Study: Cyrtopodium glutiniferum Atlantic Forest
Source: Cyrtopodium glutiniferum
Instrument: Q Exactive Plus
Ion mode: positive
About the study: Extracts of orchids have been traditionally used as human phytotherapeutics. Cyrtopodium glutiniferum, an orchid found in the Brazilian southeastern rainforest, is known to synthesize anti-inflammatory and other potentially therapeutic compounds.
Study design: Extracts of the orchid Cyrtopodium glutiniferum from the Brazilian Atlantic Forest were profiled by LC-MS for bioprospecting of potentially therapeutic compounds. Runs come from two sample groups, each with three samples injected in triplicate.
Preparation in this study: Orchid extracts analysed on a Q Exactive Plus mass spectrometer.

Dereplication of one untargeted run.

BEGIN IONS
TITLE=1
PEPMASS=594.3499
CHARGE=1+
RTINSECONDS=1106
67.0551 413 C5H7+
81.0707 558 C6H9+
85.0291 614 C4H5O2+
95.0862 538 C7H11+
99.0810 326 C6H11O+
101.0240 745 C4H5O3+
279.2328 999 C18H31O2+
297.2441 807 C18H33O3+
315.2534 753
541.2996 324
END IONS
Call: Likely formula C28H48O12 ([M+NH4]+, ion C28H52NO12+). Confidence 0.99.

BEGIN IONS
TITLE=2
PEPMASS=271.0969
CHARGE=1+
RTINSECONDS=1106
109.0654 40 C7H9O+
123.0815 60 C8H11O+
141.0913 70
169.0866 87
228.0790 47 C14H12O3+•
241.0871 90 C15H13O3+ (loss of CH2O)
243.1027 45 C15H15O3+ (loss of CO)
253.1195 40
256.0739 157 C15H12O4+•
271.0977 999 C16H15O4+ (precursor)
END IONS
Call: Likely formula C16H14O4 ([M+H]+, ion C16H15O4+). Confidence 0.78.

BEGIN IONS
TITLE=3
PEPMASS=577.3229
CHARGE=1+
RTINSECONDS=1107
67.0551 336 C5H7+
81.0707 460 C6H9+
85.0292 495 C4H5O2+
95.0863 463 C7H11+
101.0240 546 C4H5O3+
127.0397 362 C6H7O3+
277.2169 299 C18H29O2+
279.2325 999 C18H31O2+
295.2276 639 C18H31O3+
297.2427 560
END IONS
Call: Ion formula C28H49O12+; adduct and structure open. Confidence 0.94.

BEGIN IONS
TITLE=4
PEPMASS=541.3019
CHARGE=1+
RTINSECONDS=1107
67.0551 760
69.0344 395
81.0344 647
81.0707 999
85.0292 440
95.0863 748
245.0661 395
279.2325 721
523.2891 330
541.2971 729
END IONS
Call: Not annotated.

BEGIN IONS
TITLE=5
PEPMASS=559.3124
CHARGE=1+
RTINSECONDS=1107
67.0551 805 C5H7+
69.0345 740 C4H5O+
81.0707 948 C6H9+
85.0292 685 C4H5O2+
93.0706 427 C7H9+
95.0863 951 C7H11+
101.0238 385 C4H5O3+
127.0395 674 C6H7O3+
279.2330 999 C18H31O2+
541.3042 400 C28H45O10+ (loss of H2O)
END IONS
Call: Ion formula C28H47O11+; adduct and structure open. Confidence 0.96.

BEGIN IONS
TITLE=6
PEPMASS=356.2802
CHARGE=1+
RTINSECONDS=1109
73.0294 797 C3H5O2+
81.0707 264 C6H9+
89.0604 291
90.0558 444 C3H8NO2+
133.1014 280 C10H13+
275.2013 999 C18H27O2+ (loss of C2H11NO2)
276.2052 280
283.1765 336
338.2707 233 C20H36NO3+ (loss of H2O)
356.2806 347 C20H38NO4+ (precursor)
END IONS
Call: Ion formula C20H38NO4+; adduct and structure open. Confidence 0.99.

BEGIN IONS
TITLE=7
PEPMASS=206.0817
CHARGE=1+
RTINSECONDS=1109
57.0708 247
81.0343 259 C5H5O+
88.0224 363
105.0706 999 C8H9+
116.0535 846
122.0970 468 C8H12N+ (loss of C3O3)
160.0760 149 C10H10NO+ (loss of CH2O2)
188.0712 221 C11H10NO2+ (loss of H2O)
189.1037 148
206.0817 696 C11H12NO3+ (precursor)
END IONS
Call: Ion formula C11H12NO3+; adduct and structure open. Confidence 0.94.

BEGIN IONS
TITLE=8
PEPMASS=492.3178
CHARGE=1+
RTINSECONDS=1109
67.0551 177 C5H7+
79.0550 133 C6H7+
81.0707 145 C6H9+
93.0708 184 C7H9+
95.0859 155 C7H11+
121.1015 127 C9H13+
277.2172 573
295.2278 999 C18H31O3+
296.2317 168
313.2381 124 C18H33O4+
END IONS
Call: Likely formula C24H42O9 ([M+NH4]+, ion C24H46NO9+). Class: Fatty Acyls. Confidence 0.94.

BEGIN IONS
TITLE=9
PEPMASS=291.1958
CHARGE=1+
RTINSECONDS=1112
67.0552 189 C5H7+
79.0549 200 C6H7+
81.0706 267 C6H9+
93.0707 232 C7H9+
109.0656 221 C7H9O+
119.0861 197 C9H11+
123.0808 166 C8H11O+
135.0807 233 C9H11O+
273.1855 407 C18H25O2+ (loss of H2O)
291.1963 999 C18H27O3+ (precursor)
END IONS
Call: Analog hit: FA 18:2;O3 | [M+H-2H2O]+ | delta -2.0157 | -H2. That gives C18H27O3+. The scaffold is a hypothesis.

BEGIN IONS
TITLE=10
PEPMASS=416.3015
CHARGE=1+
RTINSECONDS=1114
56.0504 161 C3H6N+
67.0551 112 C5H7+
74.0609 659 C3H8NO+
81.0705 166 C6H9+
95.0862 121 C7H11+
102.0556 510 C4H8NO2+
120.0661 999 C4H10NO3+
380.2808 321 C22H38NO4+ (loss of 2 H2O)
381.2824 82
398.2907 203
END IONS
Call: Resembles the [M+H]+ spectrum of 3-hydroxyhexadecanoyl homoserine (CCCCCCCCCCCCCC(O)CC(=O)NC(CCO)C(=O)O, m/z 374.2901); the precursor differs by +C2H2O. Ion C22H42NO6+, neutral C22H41NO6. Treat the relationship as a lead only.

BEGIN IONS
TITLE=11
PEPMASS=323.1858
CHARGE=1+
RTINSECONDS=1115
67.0550 195 C5H7+
79.0550 272 C6H7+
81.0705 210 C6H9+
107.0860 242 C8H11+
109.1016 222 C8H13+
187.1123 244 C13H15O+
197.0815 877 C10H13O4+
259.1700 315 C17H23O2+ (loss of CH2O2 + H2O)
305.1755 999 C18H25O4+ (loss of H2O)
323.1847 468 C18H27O5+ (precursor)
END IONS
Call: Ion formula C18H27O5+; adduct and structure open. Confidence 0.97.

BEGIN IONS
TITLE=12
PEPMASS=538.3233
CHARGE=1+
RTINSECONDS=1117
85.0292 534 C4H5O2+
97.0292 160 C5H5O2+
101.0240 999 C4H5O3+
109.0291 195 C6H5O2+
119.0344 404 C4H7O4+
127.0395 373 C6H7O3+
145.0499 223 C6H9O4+
241.2165 652 C15H29O2+
245.0646 115
263.0771 471 C10H15O8+
END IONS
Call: Likely formula C25H44O11 ([M+NH4]+, ion C25H48NO11+). Confidence 0.99.

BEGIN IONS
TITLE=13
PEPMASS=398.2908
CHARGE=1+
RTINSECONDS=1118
56.0504 165 C3H6N+
67.0551 172 C5H7+
74.0609 727 C3H8NO+
81.0707 240 C6H9+
95.0863 219 C7H11+
102.0556 522 C4H8NO2+
106.0505 281 C3H8NO3+
120.0661 999 C4H10NO3+
380.2834 501
398.2940 494 C22H40NO5+ (precursor)
END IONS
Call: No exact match. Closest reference: FA 14:1 amide of threonine ([M+H]+ 328.2482), shifted by +70.0419 (+C4H6O). Formula C22H39NO5, [M+H]+. The link is tentative.

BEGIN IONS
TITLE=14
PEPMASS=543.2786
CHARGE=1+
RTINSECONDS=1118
68.0222 9
79.0101 11
85.8945 9
122.8624 10
157.0062 10
293.2101 13 C16H30NaO3+
303.0698 142 C10H16NaO9+
305.1890 11
443.2596 16
543.2788 999 C25H44NaO11+ (precursor)
END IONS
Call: Likely formula C25H44O11 ([M+Na]+, ion C25H44NaO11+). This ion alone may not settle the call. Confidence 0.93.

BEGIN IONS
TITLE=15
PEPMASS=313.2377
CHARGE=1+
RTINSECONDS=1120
67.0551 211 C5H7+
71.0864 232 C5H11+
81.0706 168 C6H9+
93.0706 127 C7H9+
95.0863 108 C7H11+
99.0812 184 C6H11O+
141.1277 344 C9H17O+
277.2169 288 C18H29O2+ (loss of 2 H2O)
295.2277 999 C18H31O3+ (loss of H2O)
296.2309 307
END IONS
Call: Ion formula C18H33O4+; adduct and structure open. Confidence 1.00.

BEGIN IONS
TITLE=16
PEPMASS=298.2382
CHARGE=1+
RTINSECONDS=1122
67.0551 167 C5H7+
69.0707 175 C5H9+
81.0707 203 C6H9+
90.0557 999 C3H8NO2+
95.0862 160 C7H11+
109.1018 141 C8H13+
130.9388 98
135.1169 97 C10H15+
187.0014 93
298.2389 194 C17H32NO3+ (precursor)
END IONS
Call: Likely formula C17H31NO3 ([M+H]+, ion C17H32NO3+). Class: Carboxylic acids and derivatives. Confidence 0.83.

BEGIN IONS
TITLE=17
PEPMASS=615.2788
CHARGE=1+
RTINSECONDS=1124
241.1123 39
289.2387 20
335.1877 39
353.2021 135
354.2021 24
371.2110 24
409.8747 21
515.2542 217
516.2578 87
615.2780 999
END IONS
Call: Unknown.

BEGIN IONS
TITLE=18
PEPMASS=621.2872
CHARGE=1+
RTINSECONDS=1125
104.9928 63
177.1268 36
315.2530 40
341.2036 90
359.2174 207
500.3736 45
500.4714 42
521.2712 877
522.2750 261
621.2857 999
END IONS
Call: No annotation.

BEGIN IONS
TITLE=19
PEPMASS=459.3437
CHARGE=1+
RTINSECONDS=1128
74.0609 816 C3H8NO+
81.0705 173 C6H9+
102.0558 513 C4H8NO2+
120.0661 870 C4H10NO3+
125.0964 177 C8H13O+
378.2652 179 C22H36NO4+ (loss of C2H11NO2)
396.2762 654 C22H38NO5+ (loss of C2H9NO)
397.2767 179
414.2867 999 C22H40NO6+ (loss of C2H7N)
415.2880 247
END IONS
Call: Likely formula C24H43NO6 ([M+NH4]+, ion C24H47N2O6+). Class: Carboxylic acids and derivatives. Confidence 0.93.

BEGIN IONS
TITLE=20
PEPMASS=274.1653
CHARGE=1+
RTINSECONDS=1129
67.0551 305 C5H7+
74.0609 453 C3H8NO+
102.0556 565 C4H8NO2+
105.0706 238 C8H9+
109.1017 334 C8H13+
119.0859 165 C9H11+
120.0661 999 C4H10NO3+
133.1015 223 C10H13+
147.1172 199 C11H15+
256.1556 154 C13H22NO4+ (loss of H2O)
END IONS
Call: Likely formula C13H23NO5 ([M+H]+, ion C13H24NO5+). Class: Carboxylic acids and derivatives. Confidence 0.99.
